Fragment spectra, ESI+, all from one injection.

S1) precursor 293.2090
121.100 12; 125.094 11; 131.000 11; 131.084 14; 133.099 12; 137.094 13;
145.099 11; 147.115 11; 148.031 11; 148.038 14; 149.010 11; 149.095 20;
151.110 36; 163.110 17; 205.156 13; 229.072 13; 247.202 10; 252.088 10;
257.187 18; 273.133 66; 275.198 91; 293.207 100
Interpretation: The ion is C18H29O3+. Observed at 497 s.
Fragment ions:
- 121.100: C9H13+
- 125.094: C8H13O+
- 131.084: C10H11+
- 133.099: C10H13+
- 137.094: C9H13O+
- 145.099: C11H13+
- 147.115: C11H15+
- 149.095: C10H13O+
- 151.110: C10H15O+
- 163.110: C11H15O+
- 205.156: C14H21O+ (C4H8O2 lost)
- 257.187: C18H25O+ (2 H2O lost)
- 275.198: C18H27O2+ (H2O lost)
- 293.207: C18H29O3+ (precursor)

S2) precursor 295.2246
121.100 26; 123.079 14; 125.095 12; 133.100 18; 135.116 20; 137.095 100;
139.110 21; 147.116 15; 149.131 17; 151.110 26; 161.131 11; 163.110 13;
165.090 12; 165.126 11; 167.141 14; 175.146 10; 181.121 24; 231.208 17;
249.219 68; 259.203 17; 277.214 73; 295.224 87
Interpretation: The ion is C18H31O3+. Observed at 503 s.
Fragment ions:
- 121.100: C9H13+
- 123.079: C8H11O+
- 125.095: C8H13O+
- 133.100: C10H13+
- 135.116: C10H15+
- 137.095: C9H13O+
- 139.110: C9H15O+
- 147.116: C11H15+
- 149.131: C11H17+
- 151.110: C10H15O+
- 161.131: C12H17+
- 163.110: C11H15O+
- 165.090: C10H13O2+
- 165.126: C11H17O+
- 167.141: C11H19O+
- 175.146: C13H19+
- 181.121: C11H17O2+
- 231.208: C17H27+ (CH2O2 + H2O lost)
- 249.219: C17H29O+ (CH2O2 lost)
- 259.203: C18H27O+ (2 H2O lost)
- 277.214: C18H29O2+ (H2O lost)
- 295.224: C18H31O3+ (precursor)

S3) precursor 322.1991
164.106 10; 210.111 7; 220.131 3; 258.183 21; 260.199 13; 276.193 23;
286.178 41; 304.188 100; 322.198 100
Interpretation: Ion C18H28NO4+, likely [M+H]+ of C18H27NO4; structure open. Observed at 504 s.
Fragment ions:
- 164.106: C10H14NO+
- 210.111: C11H16NO3+
- 258.183: C17H24NO+ (CH2O2 + H2O lost)
- 260.199: C17H26NO+ (CH2O3 lost)
- 276.193: C17H26NO2+ (CH2O2 lost)
- 286.178: C18H24NO2+ (2 H2O lost)
- 304.188: C18H26NO3+ (H2O lost)
- 322.198: C18H28NO4+ (precursor)

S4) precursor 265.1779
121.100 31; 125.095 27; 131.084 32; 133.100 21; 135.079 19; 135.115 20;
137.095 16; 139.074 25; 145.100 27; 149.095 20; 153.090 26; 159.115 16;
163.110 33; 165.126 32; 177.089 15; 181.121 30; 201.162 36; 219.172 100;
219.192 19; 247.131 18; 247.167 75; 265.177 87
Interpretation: The ion is C16H25O3+. Observed at 506 s.
Fragment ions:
- 121.100: C9H13+
- 125.095: C8H13O+
- 131.084: C10H11+
- 133.100: C10H13+
- 135.079: C9H11O+
- 135.115: C10H15+
- 137.095: C9H13O+
- 139.074: C8H11O2+
- 145.100: C11H13+
- 149.095: C10H13O+
- 153.090: C9H13O2+
- 159.115: C12H15+
- 163.110: C11H15O+
- 165.126: C11H17O+
- 177.089: C11H13O2+ (C5H12O lost)
- 181.121: C11H17O2+ (C5H8O lost)
- 201.162: C15H21+ (CH2O2 + H2O lost)
- 219.172: C15H23O+ (CH2O2 lost)
- 247.167: C16H23O2+ (H2O lost)
- 265.177: C16H25O3+ (precursor)

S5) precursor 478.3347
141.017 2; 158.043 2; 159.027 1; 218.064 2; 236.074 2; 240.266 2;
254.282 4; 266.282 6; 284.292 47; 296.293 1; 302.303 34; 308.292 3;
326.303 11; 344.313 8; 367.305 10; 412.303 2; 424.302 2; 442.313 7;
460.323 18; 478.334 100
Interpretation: Ion C24H48NO8+, likely [M+H]+ of C24H47NO8; structure open. Observed at 508 s.
Fragment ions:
- 141.017: C6H5O4+
- 158.043: C6H8NO4+
- 240.266: C16H34N+
- 254.282: C17H36N+
- 266.282: C18H36N+
- 284.292: C18H38NO+
- 302.303: C18H40NO2+
- 308.292: C20H38NO+
- 326.303: C20H40NO2+
- 344.313: C20H42NO3+
- 424.302: C24H42NO5+ (3 H2O lost)
- 442.313: C24H44NO6+ (2 H2O lost)
- 460.323: C24H46NO7+ (H2O lost)
- 478.334: C24H48NO8+ (precursor)

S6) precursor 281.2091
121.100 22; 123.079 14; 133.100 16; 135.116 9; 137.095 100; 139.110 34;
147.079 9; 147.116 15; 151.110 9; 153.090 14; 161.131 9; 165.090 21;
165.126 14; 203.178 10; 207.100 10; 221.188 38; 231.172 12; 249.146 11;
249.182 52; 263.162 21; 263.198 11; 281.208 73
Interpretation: The ion is C17H29O3+. Observed at 510 s.
Fragment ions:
- 121.100: C9H13+
- 123.079: C8H11O+
- 133.100: C10H13+
- 135.116: C10H15+
- 137.095: C9H13O+
- 139.110: C9H15O+
- 147.079: C10H11O+
- 147.116: C11H15+
- 151.110: C10H15O+
- 153.090: C9H13O2+
- 161.131: C12H17+
- 165.090: C10H13O2+
- 165.126: C11H17O+
- 203.178: C15H23+ (C2H6O3 lost)
- 221.188: C15H25O+ (C2H4O2 lost)
- 231.172: C16H23O+ (CH6O2 lost)
- 249.182: C16H25O2+ (CH4O lost)
- 263.198: C17H27O2+ (H2O lost)
- 281.208: C17H29O3+ (precursor)

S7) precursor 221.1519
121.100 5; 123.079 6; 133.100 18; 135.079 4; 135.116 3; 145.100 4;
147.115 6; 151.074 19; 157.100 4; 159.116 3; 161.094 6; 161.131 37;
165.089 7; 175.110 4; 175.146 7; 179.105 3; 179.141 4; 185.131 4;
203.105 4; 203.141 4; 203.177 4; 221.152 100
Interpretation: The ion is C14H21O2+. Observed at 513 s.
Fragment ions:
- 121.100: C9H13+
- 123.079: C8H11O+ (C6H10O lost)
- 133.100: C10H13+ (C4H8O2 lost)
- 135.079: C9H11O+ (C5H10O lost)
- 135.116: C10H15+ (C4H6O2 lost)
- 145.100: C11H13+ (C3H8O2 lost)
- 147.115: C11H15+ (C3H6O2 lost)
- 151.074: C9H11O2+ (C5H10 lost)
- 157.100: C12H13+ (C2H8O2 lost)
- 159.116: C12H15+ (C2H6O2 lost)
- 161.094: C11H13O+ (C3H8O lost)
- 161.131: C12H17+ (C2H4O2 lost)
- 165.089: C10H13O2+ (C4H8 lost)
- 175.110: C12H15O+ (C2H6O lost)
- 175.146: C13H19+ (CH2O2 lost)
- 179.105: C11H15O2+ (C3H6 lost)
- 179.141: C12H19O+ (C2H2O lost)
- 185.131: C14H17+ (2 H2O lost)
- 203.141: C14H19O+ (H2O lost)
- 221.152: C14H21O2+ (precursor)

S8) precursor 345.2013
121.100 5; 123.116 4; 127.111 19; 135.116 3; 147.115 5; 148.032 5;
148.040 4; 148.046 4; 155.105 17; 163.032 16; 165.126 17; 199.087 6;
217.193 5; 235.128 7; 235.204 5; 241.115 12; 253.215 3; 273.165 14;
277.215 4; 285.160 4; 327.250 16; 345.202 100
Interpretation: The ion is C19H30NaO4+. Another ion of the same compound would help confirm this. Observed at 515 s.
Fragment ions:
- 121.100: C9H13+
- 123.116: C9H15+
- 127.111: C8H15O+
- 135.116: C10H15+
- 147.115: C11H15+
- 155.105: C9H15O2+
- 165.126: C11H17O+
- 217.193: C16H25+
- 235.128: C12H20NaO3+
- 235.204: C16H27O+
- 253.215: C16H29O2+ (C3HNaO2 lost)
- 277.215: C18H29O2+ (CHNaO2 lost)
- 345.202: C19H30NaO4+ (precursor)

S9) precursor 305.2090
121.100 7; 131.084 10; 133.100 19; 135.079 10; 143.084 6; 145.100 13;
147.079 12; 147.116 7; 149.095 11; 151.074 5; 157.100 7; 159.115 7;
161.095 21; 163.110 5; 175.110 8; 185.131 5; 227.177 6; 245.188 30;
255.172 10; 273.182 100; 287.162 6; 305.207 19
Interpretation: The ion is C19H29O3+. Observed at 516 s.
Fragment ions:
- 121.100: C9H13+
- 131.084: C10H11+
- 133.100: C10H13+
- 135.079: C9H11O+
- 143.084: C11H11+
- 145.100: C11H13+
- 147.079: C10H11O+
- 147.116: C11H15+
- 149.095: C10H13O+
- 151.074: C9H11O2+
- 157.100: C12H13+
- 159.115: C12H15+
- 161.095: C11H13O+
- 163.110: C11H15O+
- 175.110: C12H15O+
- 185.131: C14H17+
- 227.177: C17H23+ (C2H6O3 lost)
- 245.188: C17H25O+ (C2H4O2 lost)
- 255.172: C18H23O+ (CH6O2 lost)
- 273.182: C18H25O2+ (CH4O lost)
- 305.207: C19H29O3+ (precursor)

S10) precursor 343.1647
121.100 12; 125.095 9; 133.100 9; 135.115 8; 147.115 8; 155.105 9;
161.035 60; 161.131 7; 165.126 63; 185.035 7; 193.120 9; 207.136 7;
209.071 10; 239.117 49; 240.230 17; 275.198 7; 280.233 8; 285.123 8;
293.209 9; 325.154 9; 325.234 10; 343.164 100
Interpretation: The ion is C19H28KO3+. Another ion of the same compound would help confirm this. Observed at 516 s.
Fragment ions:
- 121.100: C9H13+
- 125.095: C8H13O+
- 133.100: C10H13+
- 135.115: C10H15+
- 147.115: C11H15+
- 155.105: C9H15O2+
- 161.035: C8H10KO+
- 161.131: C12H17+
- 165.126: C11H17O+
- 185.035: C10H10KO+
- 193.120: C12H17O2+
- 207.136: C13H19O2+
- 209.071: C13H14K+
- 239.117: C15H20K+
- 275.198: C18H27O2+ (CHKO lost)
- 285.123: C16H22KO2+ (C3H6O lost)
- 325.154: C19H26KO2+ (H2O lost)
- 343.164: C19H28KO3+ (precursor)

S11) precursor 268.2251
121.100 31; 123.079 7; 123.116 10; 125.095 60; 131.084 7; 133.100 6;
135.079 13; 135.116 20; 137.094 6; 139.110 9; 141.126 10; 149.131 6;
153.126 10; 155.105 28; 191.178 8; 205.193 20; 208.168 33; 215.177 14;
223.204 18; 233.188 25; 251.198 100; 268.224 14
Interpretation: The ion is C16H30NO2+. Observed at 517 s.
Fragment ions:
- 121.100: C9H13+
- 123.079: C8H11O+
- 123.116: C9H15+
- 125.095: C8H13O+
- 131.084: C10H11+
- 133.100: C10H13+
- 135.079: C9H11O+
- 135.116: C10H15+
- 137.094: C9H13O+
- 139.110: C9H15O+
- 141.126: C9H17O+
- 149.131: C11H17+
- 153.126: C10H17O+
- 155.105: C9H15O2+
- 191.178: C14H23+ (C2H7NO2 lost)
- 205.193: C15H25+ (CH5NO2 lost)
- 208.168: C13H22NO+ (C3H8O lost)
- 215.177: C16H23+ (2 H2O + NH3 lost)
- 223.204: C15H27O+ (CH3NO lost)
- 233.188: C16H25O+ (H2O + NH3 lost)
- 251.198: C16H27O2+ (NH3 lost)
- 268.224: C16H30NO2+ (precursor)

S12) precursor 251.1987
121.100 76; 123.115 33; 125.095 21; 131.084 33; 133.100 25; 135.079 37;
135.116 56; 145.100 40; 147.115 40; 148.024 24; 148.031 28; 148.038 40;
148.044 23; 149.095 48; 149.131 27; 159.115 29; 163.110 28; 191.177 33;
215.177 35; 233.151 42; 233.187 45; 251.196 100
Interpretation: Not annotated. Observed at 517 s.

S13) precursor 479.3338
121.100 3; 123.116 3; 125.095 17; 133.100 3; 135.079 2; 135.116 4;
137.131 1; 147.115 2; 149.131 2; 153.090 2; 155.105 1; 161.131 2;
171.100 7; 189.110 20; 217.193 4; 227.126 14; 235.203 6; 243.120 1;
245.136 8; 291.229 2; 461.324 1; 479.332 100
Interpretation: Level 4: C28H47O6+. Observed at 519 s.
Fragment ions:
- 121.100: C9H13+
- 123.116: C9H15+
- 125.095: C8H13O+
- 133.100: C10H13+
- 135.079: C9H11O+
- 135.116: C10H15+
- 137.131: C10H17+
- 147.115: C11H15+
- 149.131: C11H17+
- 153.090: C9H13O2+
- 155.105: C9H15O2+
- 161.131: C12H17+
- 171.100: C9H15O3+
- 189.110: C9H17O4+
- 217.193: C16H25+
- 227.126: C12H19O4+
- 235.203: C16H27O+
- 243.120: C12H19O5+
- 245.136: C12H21O5+
- 291.229: C19H31O2+
- 479.332: C28H47O6+ (precursor)

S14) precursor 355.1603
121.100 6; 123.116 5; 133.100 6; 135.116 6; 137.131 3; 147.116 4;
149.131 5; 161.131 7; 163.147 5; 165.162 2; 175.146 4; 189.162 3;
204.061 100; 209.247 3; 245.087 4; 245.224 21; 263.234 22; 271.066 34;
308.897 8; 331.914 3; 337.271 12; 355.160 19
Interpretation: [M+Na]+ of C18H24N2O4: Isoxaben, CCC(C)(CC)c1cc(NC(=O)c2c(OC)cccc2OC)on1, or an isomer much like it. Observed at 522 s.
Possible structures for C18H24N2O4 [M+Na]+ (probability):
- Isoxaben, CCC(C)(CC)c1cc(NC(=O)c2c(OC)cccc2OC)on1, p=0.13
- something else, p=0.87
Fragment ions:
- 121.100: C9H13+
- 123.116: C9H15+
- 133.100: C10H13+
- 135.116: C10H15+
- 147.116: C11H15+
- 149.131: C11H17+
- 161.131: C12H17+
- 163.147: C12H19+
- 175.146: C13H19+
- 204.061: C9H11NNaO3+
- 245.087: C11H14N2NaO3+
- 271.066: C12H12N2NaO4+ (C6H12 lost)
- 355.160: C18H24N2NaO4+ (precursor)

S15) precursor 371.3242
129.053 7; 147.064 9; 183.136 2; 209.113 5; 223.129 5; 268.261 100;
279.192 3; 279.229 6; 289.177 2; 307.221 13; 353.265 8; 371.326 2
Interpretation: The ion is C21H43N2O3+. Observed at 523 s.
Fragment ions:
- 129.053: C6H9O3+
- 268.261: C17H34NO+
- 279.229: C18H31O2+ (C3H12N2O lost)
- 371.326: C21H43N2O3+ (precursor)

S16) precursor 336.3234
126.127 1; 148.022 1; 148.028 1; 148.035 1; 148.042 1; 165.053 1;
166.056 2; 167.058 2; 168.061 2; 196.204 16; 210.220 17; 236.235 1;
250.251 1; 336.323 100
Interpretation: The ion is C22H42NO+. Observed at 523 s.
Fragment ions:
- 126.127: C8H16N+
- 196.204: C13H26N+
- 210.220: C14H28N+
- 236.235: C16H30N+
- 250.251: C17H32N+ (C5H10O lost)
- 336.323: C22H42NO+ (precursor)

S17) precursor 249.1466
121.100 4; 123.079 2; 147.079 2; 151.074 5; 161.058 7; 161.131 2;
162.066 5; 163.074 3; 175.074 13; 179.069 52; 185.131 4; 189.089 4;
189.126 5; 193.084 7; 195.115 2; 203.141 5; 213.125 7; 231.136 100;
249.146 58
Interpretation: Ion C15H21O3+, likely [M+H]+ of C15H20O3; structure open. Observed at 524 s.
Fragment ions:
- 151.074: C9H11O2+ (C6H10O lost)
- 161.058: C10H9O2+ (C5H12O lost)
- 175.074: C11H11O2+ (C4H10O lost)
- 179.069: C10H11O3+ (C5H10 lost)
- 189.126: C13H17O+ (C2H4O2 lost)
- 193.084: C11H13O3+ (C4H8 lost)
- 203.141: C14H19O+ (CH2O2 lost)
- 213.125: C15H17O+ (2 H2O lost)
- 231.136: C15H19O2+ (H2O lost)
- 249.146: C15H21O3+ (precursor)

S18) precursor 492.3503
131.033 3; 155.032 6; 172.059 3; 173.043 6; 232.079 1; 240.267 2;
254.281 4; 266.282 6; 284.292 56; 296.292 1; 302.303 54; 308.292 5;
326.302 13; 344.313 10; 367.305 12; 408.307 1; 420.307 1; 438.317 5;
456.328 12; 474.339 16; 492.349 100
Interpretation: Ion C25H50NO8+; neutral C25H49NO8, RDBE 2; structure open. Observed at 525 s.
Fragment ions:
- 131.033: C5H7O4+
- 155.032: C7H7O4+
- 172.059: C7H10NO4+
- 173.043: C7H9O5+
- 254.281: C17H36N+
- 266.282: C18H36N+
- 284.292: C18H38NO+
- 302.303: C18H40NO2+
- 308.292: C20H38NO+
- 326.302: C20H40NO2+
- 344.313: C20H42NO3+
- 438.317: C25H44NO5+ (3 H2O lost)
- 456.328: C25H46NO6+ (2 H2O lost)
- 474.339: C25H48NO7+ (H2O lost)
- 492.349: C25H50NO8+ (precursor)

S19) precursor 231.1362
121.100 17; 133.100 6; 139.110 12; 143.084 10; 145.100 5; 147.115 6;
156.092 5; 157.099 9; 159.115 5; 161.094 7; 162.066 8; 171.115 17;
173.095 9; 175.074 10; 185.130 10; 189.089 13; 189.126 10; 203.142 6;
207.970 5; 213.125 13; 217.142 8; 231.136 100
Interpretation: The ion is C15H19O2+. Observed at 526 s.
Fragment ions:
- 121.100: C9H13+
- 133.100: C10H13+ (C5H6O2 lost)
- 139.110: C9H15O+ (C6H4O lost)
- 143.084: C11H11+ (C4H8O2 lost)
- 145.100: C11H13+ (C4H6O2 lost)
- 147.115: C11H15+ (C4H4O2 lost)
- 156.092: C12H12+•
- 157.099: C12H13+ (C3H6O2 lost)
- 159.115: C12H15+ (C3H4O2 lost)
- 161.094: C11H13O+ (C4H6O lost)
- 162.066: C10H10O2+•
- 171.115: C13H15+ (C2H4O2 lost)
- 173.095: C12H13O+ (C3H6O lost)
- 175.074: C11H11O2+ (C4H8 lost)
- 185.130: C14H17+ (CH2O2 lost)
- 189.089: C12H13O2+ (C3H6 lost)
- 189.126: C13H17O+ (C2H2O lost)
- 203.142: C14H19O+ (CO lost)
- 213.125: C15H17O+ (H2O lost)
- 231.136: C15H19O2+ (precursor)

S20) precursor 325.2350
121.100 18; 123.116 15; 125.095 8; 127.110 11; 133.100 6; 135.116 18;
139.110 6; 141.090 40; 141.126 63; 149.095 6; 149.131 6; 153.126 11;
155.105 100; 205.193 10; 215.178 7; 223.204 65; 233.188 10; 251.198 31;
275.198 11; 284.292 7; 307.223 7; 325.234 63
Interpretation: Tentative composition C19H33O4+. Observed at 527 s.
Fragment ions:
- 121.100: C9H13+
- 123.116: C9H15+
- 125.095: C8H13O+
- 127.110: C8H15O+
- 133.100: C10H13+
- 135.116: C10H15+
- 139.110: C9H15O+
- 141.090: C8H13O2+
- 141.126: C9H17O+
- 149.095: C10H13O+
- 149.131: C11H17+
- 153.126: C10H17O+
- 155.105: C9H15O2+
- 205.193: C15H25+
- 215.178: C16H23+
- 223.204: C15H27O+
- 233.188: C16H25O+ (C3H8O3 lost)
- 251.198: C16H27O2+ (C3H6O2 lost)
- 275.198: C18H27O2+ (CH6O2 lost)
- 307.223: C19H31O3+ (H2O lost)
- 325.234: C19H33O4+ (precursor)

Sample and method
Mass spectrometer: Orbitrap Fusion
Preparation in this study: Positive mode LC-MS/MS on an Orbitrap Fusion; MS2 acquisition.
This injection: method: positive mode, MS2, Orbitrap Fusion
Title: DOM Interlab-LCMS 2021 - lab20
